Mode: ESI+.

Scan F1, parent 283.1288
56.0498=20 C3H6N+; 69.0699=4 C5H9+; 70.0652=20 C4H8N+; 74.0601=100 C3H8NO+; 84.0444=6 C4H6NO+; 84.0808=18 C5H10N+; 91.0542=4 C7H7+; 110.0713=7; 119.0491=7; 120.0808=6 C8H10N+; 123.0441=9; 136.0757=36 C8H10NO+; 152.0318=5; 165.0546=18 C9H9O3+; 182.0813=39 C9H12NO3+; 237.1232=10 C12H17N2O3+ (CH2O2 lost); 265.1172=8; 283.1268=52 C13H19N2O5+ (precursor)
-> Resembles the [M+H]+ spectrum of H-Thr-Phe-OH (CC(O)C(N)C(=O)NC(Cc1ccccc1)C(=O)O, m/z 267.1339); the precursor differs by +O. Likely C13H18N2O5, observed as [M+H]+. Probably an extra oxygen (hydroxylated or oxidized form); the site is not known. The scaffold is a hypothesis. Retention 0.6 min.

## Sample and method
Organism: Mus musculus
MS platform: Q Exactive
Sample metadata: material: cecum tissue; time: 12 days post infection; health: Chagas disease; method: reverse phase C8, positive ESI, Q Exactive Plus, ddMS2; treatment: Trypanosoma cruzi infection
Data set: Mice GIMap Large-Intestine Positive
